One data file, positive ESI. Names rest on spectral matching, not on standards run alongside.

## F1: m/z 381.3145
strong (>30%): 157.101 [C12H13+] 363.304 [C27H39+ (H2O lost)]
medium (5-30%): 83.085 [C6H11+] 95.085 [C7H11+] 105.069 [C8H9+] 119.084 [C9H11+] 131.085 [C10H11+] 142.077 145.102 [C11H13+] 159.116 [C12H15+] 169.101 [C13H13+] 175.112 [C12H15O+] 181.101 [C14H13+] 183.115 [C14H15+] 195.116 [C15H15+] 197.132 [C15H17+] 209.132 [C16H17+] 211.147 [C16H19+] 223.148 [C17H19+] 235.148 250.171 [C19H22+•]
Composition C27H41O+; not identified further. (p = 0.99). Elutes at 15.6 min.

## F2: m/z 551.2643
strong (>30%): 549.248 551.264 [C27H44NaO8S+ (precursor)]
medium (5-30%): 421.236 [C22H38NaO4S+] 493.259 521.253 [C26H42NaO7S+ (CH2O lost)] 533.254 [C27H42NaO7S+ (H2O lost)]
weak (<5%): 121.064 [C8H9O+] 433.205 [C24H33O5S+] 460.224
Formula C27H44O8S ([M+Na]+), rings plus double bonds: 6. No structure assigned. Elutes at 15.6 min.

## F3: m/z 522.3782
strong (>30%): 236.149 [C10H22NO5+] 522.378 [C30H52NO6+ (precursor)]
medium (5-30%): 89.059 133.085 177.112 327.201
weak (<5%): 85.101 95.085
C30H52NO6+ fits the precursor and fragments; [M+H]+ of C30H51NO6. Structure not assigned. Elutes at 15.7 min.

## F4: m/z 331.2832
strong (>30%): 71.085 81.069 [C6H9+] 85.101 [C6H13+] 95.085 [C7H11+] 109.100 [C8H13+] 239.236 [C16H31O+ (C3H8O3 lost)] 313.272 [C19H37O3+ (H2O lost)] 329.247
medium (5-30%): 67.053 83.085 [C6H11+] 91.054 93.069 97.101 [C7H13+] 105.069 107.085 117.069 119.085 123.116 [C9H15+] 131.085 133.101 137.132 [C10H17+] 145.101 147.116 159.116 161.132 173.131 175.148 257.247 [C16H33O2+ (C3H6O2 lost)]
C19H38O4, [M+H]+: MG 16:0 or an isomer (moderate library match). Ambiguous: Ceratodictyol fits too. Elutes at 15.7 min.

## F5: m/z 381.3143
strong (>30%): 157.101 [C12H13+] 363.303 [C27H39+ (H2O lost)]
medium (5-30%): 81.069 [C6H9+] 155.086 [C12H11+] 175.111 [C12H15O+] 181.100 [C14H13+] 183.116 [C14H15+] 195.116 [C15H15+] 197.133 [C15H17+] 209.132 [C16H17+] 211.147 [C16H19+] 223.148 [C17H19+] 235.148 250.171 [C19H22+•] 381.314 [C27H41O+ (precursor)]
weak (<5%): 95.085 [C7H11+] 105.069 109.101 [C8H13+] 119.085 133.101 142.077
Composition C27H41O+; not identified further. (p = 0.99). Elutes at 15.7 min.

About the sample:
Species: Dichothrix
MS platform: impact II
Preparation in this study: Organic extracts (MeOH; BuOH and EtOAc fractions of Dichothrix) analyzed by LC-MS/MS on a Bruker impact II.
Extract: ethyl acetate
Study: Sea Urchin Feeding studies
Tags: cyanobacteria, algae, sea urchin, molassamide, dictyol B
